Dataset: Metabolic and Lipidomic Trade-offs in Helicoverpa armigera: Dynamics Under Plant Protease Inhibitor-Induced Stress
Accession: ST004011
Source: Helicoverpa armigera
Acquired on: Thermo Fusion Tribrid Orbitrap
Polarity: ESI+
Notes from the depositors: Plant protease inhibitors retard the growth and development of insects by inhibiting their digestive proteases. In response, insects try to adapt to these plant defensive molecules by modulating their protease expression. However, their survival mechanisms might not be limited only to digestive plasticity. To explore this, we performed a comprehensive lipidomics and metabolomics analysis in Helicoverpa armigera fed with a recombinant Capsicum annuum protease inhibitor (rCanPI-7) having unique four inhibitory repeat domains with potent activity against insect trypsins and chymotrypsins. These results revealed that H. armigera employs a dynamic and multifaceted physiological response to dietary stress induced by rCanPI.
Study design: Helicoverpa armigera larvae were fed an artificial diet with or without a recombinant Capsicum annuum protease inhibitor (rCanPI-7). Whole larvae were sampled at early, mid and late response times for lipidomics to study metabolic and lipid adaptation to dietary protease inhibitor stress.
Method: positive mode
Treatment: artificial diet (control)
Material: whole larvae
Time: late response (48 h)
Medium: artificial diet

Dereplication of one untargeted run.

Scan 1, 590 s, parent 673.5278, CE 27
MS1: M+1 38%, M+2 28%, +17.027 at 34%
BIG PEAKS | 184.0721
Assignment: SM 32:2;O2, C37H73N2O6P, [M+H]+; sphingomyelin by its class-specific fragments. Only the total of carbons and double bonds is known.
Peak assignments: 184.0721: C5H15NO4P+

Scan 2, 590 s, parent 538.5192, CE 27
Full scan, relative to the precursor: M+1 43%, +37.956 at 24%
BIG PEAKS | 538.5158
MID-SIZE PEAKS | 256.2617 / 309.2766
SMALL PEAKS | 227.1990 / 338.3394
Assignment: Ion formula C34H68NO3+; adduct and structure open.
Candidates for C34H67NO3 [M+H]+, with the chance of each: CCCCCCCCC=CCCCCCCCC(=O)OCCN(CCO)CCCCCCCCCCCC (in silico): 13%; something else: 87%
Peak assignments: 227.1990: C14H27O2+; 256.2617: C16H34NO+; 309.2766: C20H37O2+; 338.3394: C22H44NO+; 538.5158: C34H68NO3+ precursor

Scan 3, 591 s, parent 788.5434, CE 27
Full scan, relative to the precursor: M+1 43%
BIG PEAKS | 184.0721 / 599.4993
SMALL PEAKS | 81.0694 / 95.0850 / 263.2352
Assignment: Ion formula C42H79NO10P+; adduct and structure open. Class: Glycerophospholipids.
Peak assignments: 81.0694: C6H9+; 95.0850: C7H11+; 184.0721: C5H15NO4P+; 263.2352: C18H31O+; 599.4993: C39H67O4+

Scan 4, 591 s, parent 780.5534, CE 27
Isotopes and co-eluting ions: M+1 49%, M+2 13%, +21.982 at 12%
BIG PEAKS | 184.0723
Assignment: C44H79NO8P+; most likely C44H78NO8P as [M+H]+. No structure assigned. Class: Glycerophospholipids.
Peak assignments: 184.0723: C5H15NO4P+

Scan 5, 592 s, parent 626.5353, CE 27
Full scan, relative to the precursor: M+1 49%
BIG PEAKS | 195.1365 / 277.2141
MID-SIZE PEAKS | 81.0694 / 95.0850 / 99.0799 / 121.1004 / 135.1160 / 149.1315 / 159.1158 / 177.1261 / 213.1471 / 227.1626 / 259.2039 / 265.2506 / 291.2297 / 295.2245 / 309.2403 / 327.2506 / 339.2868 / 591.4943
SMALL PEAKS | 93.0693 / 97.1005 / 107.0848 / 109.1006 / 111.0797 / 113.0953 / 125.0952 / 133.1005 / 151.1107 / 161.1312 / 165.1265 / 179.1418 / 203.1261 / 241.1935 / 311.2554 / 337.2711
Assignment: Best ion formula, uncertain: C37H72NO6+.
Peak assignments: 81.0694: C6H9+; 93.0693: C7H9+; 95.0850: C7H11+; 97.1005: C7H13+; 99.0799: C6H11O+; 107.0848: C8H11+; 109.1006: C8H13+; 111.0797: C7H11O+; 113.0953: C7H13O+; 121.1004: C9H13+; 125.0952: C8H13O+; 133.1005: C10H13+; 135.1160: C10H15+; 149.1315: C11H17+; 151.1107: C10H15O+; 159.1158: C12H15+; 161.1312: C12H17+; 165.1265: C11H17O+; 177.1261: C12H17O+; 179.1418: C12H19O+; 195.1365: C12H19O2+; 203.1261: C10H19O4+; 213.1471: C12H21O3+; 227.1626: C13H23O3+; 241.1935: C18H25+; 259.2039: C18H27O+; 265.2506: C18H33O+; 277.2141: C18H29O2+; 291.2297: C19H31O2+; 295.2245: C18H31O3+; 309.2403: C19H33O3+; 311.2554: C19H35O3+; 327.2506: C19H35O4+; 337.2711: C21H37O3+; 339.2868: C21H39O3+; 591.4943: C37H67O5+ (loss of H2O + NH3)

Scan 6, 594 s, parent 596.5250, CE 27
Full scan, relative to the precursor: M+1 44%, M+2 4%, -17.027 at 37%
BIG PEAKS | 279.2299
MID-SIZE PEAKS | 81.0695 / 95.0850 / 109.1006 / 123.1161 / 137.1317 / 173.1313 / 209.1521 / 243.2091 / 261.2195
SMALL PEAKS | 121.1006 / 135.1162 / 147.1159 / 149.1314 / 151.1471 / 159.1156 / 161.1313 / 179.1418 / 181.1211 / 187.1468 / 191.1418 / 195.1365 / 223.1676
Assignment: C36H70NO5+; most likely C36H66O5 as [M+NH4]+. No structure assigned.
Candidates for C36H66O5 [M+NH4]+, with the chance of each: CCCCCC=CCC(CCCCCCCCC(=O)O)OC(CC=CCCCCC)CCCCCCCCC(=O)O: 8%; CCCCCCC(O)CC=CCCCCCCCC(=O)OC(CC=CCCCCCCCC(=O)O)CCCCCC: 6%; 13-[(Z)-13-hydroxyoctadec-9-enoyl]oxyoctadec-9-enoic acid, CCCCCC(O)CCC=CCCCCCCCC(=O)OC(CCC=CCCCCCCCC(=O)O)CCCCC: 3%; something else: 83%
Peak assignments: 81.0695: C6H9+; 95.0850: C7H11+; 109.1006: C8H13+; 121.1006: C9H13+; 123.1161: C9H15+; 135.1162: C10H15+; 137.1317: C10H17+; 147.1159: C11H15+; 149.1314: C11H17+; 151.1471: C11H19+; 159.1156: C12H15+; 161.1313: C12H17+; 173.1313: C13H17+; 179.1418: C12H19O+; 181.1211: C11H17O2+; 187.1468: C14H19+; 191.1418: C13H19O+; 195.1365: C12H19O2+; 209.1521: C13H21O2+; 223.1676: C14H23O2+; 243.2091: C18H27+; 261.2195: C18H29O+; 279.2299: C18H31O2+

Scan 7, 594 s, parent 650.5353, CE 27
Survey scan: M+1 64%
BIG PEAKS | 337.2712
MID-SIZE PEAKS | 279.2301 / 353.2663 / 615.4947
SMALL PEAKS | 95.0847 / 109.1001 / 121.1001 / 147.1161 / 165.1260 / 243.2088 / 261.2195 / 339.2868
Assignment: Best ion formula, uncertain: C39H72NO6+.
Peak assignments: 95.0847: C7H11+; 109.1001: C8H13+; 121.1001: C9H13+; 147.1161: C11H15+; 165.1260: C11H17O+; 243.2088: C18H27+; 261.2195: C18H29O+; 279.2301: C18H31O2+; 337.2712: C21H37O3+; 339.2868: C21H39O3+; 353.2663: C21H37O4+; 615.4947: C39H67O5+ (loss of H2O + NH3)

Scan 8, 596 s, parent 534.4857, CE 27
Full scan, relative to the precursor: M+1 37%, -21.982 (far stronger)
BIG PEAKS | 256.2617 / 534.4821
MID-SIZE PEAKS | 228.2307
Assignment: Ion formula C32H65NNaO3+; adduct and structure open. This ion alone may not settle the call.
Peak assignments: 228.2307: C14H30NO+; 256.2617: C16H34NO+; 534.4821: C32H65NNaO3+ precursor

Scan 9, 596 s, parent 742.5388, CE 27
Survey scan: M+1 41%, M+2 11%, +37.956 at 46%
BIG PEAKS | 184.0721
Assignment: Ion formula C41H77NO8P+; adduct and structure open. Class: Glycerophospholipids.
Peak assignments: 184.0721: C5H15NO4P+

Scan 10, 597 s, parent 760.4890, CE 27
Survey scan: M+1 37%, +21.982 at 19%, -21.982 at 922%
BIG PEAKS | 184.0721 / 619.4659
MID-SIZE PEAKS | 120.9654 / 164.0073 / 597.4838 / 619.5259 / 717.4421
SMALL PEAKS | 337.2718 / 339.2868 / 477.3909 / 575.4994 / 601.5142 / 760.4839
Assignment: Ion formula C41H72NNaO8P+; adduct and structure open. Class: Glycerophospholipids.
Peak assignments: 164.0073: C2H8NNaO4P+; 337.2718: C21H37O3+; 339.2868: C21H39O3+; 619.4659: C39H64NaO4+; 717.4421: C39H67NaO8P+ (loss of C2H5N); 760.4839: C41H72NNaO8P+ precursor

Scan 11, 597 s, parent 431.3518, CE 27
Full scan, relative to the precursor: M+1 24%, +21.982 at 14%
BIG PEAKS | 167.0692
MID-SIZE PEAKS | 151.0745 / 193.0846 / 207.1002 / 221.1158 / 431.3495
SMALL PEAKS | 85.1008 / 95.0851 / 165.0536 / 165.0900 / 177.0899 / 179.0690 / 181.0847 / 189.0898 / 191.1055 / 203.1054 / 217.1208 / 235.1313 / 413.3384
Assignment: Ion formula C28H47O3+; adduct and structure open. Class: Prenol lipids.
Peak assignments: 85.1008: C6H13+; 95.0851: C7H11+; 151.0745: C9H11O2+; 165.0536: C9H9O3+; 165.0900: C10H13O2+; 167.0692: C9H11O3+; 177.0899: C11H13O2+; 179.0690: C10H11O3+; 181.0847: C10H13O3+; 189.0898: C12H13O2+; 191.1055: C12H15O2+; 193.0846: C11H13O3+; 203.1054: C13H15O2+; 207.1002: C12H15O3+; 217.1208: C14H17O2+; 221.1158: C13H17O3+; 235.1313: C14H19O3+; 413.3384: C28H45O2+ (loss of H2O); 431.3495: C28H47O3+ precursor

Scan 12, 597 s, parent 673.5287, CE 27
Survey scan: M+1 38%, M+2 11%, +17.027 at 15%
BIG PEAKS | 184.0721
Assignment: [M+H]+ of SM 32:2;O2, C37H73N2O6P (rule-based lipid annotation).
Peak assignments: 184.0721: C5H15NO4P+

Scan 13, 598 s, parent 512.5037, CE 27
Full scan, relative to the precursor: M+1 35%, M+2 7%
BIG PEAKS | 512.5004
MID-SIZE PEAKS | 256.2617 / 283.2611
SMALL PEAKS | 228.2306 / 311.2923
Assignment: Ion formula C32H66NO3+; adduct and structure open.
Peak assignments: 228.2306: C14H30NO+; 256.2617: C16H34NO+; 283.2611: C18H35O2+; 311.2923: C20H39O2+; 512.5004: C32H66NO3+ precursor

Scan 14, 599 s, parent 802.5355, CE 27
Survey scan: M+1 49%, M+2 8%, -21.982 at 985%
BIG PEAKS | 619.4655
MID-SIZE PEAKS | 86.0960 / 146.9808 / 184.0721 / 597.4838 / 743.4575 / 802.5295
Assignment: C44H78NNaO8P+; most likely C44H78NO8P as [M+Na]+. No structure assigned. Class: Glycerophospholipids.
Peak assignments: 86.0960: C5H12N+; 146.9808: C2H5NaO4P+; 743.4575: C41H69NaO8P+ (loss of C3H9N); 802.5295: C44H78NNaO8P+ precursor

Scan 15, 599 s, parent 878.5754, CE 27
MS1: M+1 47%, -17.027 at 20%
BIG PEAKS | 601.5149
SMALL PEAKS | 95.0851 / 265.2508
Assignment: Fragments are those of a phosphatidylinositol. Mass fits PI 36:3, C45H81O13P, as [M+NH4]+. Sum composition; the individual chains are not resolved.
Peak assignments: 95.0851: C7H11+; 265.2508: C18H33O+; 601.5149: C39H69O4+

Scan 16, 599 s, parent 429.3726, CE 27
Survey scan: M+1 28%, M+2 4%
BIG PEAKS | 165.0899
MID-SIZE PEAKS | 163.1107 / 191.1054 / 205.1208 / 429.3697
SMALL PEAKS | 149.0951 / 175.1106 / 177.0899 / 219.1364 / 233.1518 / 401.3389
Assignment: Ion formula C29H49O2+; adduct and structure open. Class: Prenol lipids.
Peak assignments: 149.0951: C10H13O+; 163.1107: C11H15O+; 165.0899: C10H13O2+; 175.1106: C12H15O+; 177.0899: C11H13O2+; 191.1054: C12H15O2+; 205.1208: C13H17O2+; 219.1364: C14H19O2+; 233.1518: C15H21O2+; 401.3389: C27H45O2+ (loss of C2H4); 429.3697: C29H49O2+ precursor

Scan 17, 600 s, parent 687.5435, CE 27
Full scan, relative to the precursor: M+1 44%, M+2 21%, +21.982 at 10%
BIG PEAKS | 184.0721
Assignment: C38H76N2O6P+; most likely C38H75N2O6P as [M+H]+. No structure assigned. Class: Sphingolipids.
Peak assignments: 184.0721: C5H15NO4P+

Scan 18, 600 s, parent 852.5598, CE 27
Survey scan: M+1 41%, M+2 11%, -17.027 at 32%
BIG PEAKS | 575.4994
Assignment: Lipid: PI 34:2 (C43H79O13P, [M+NH4]+).
Peak assignments: 575.4994: C37H67O4+
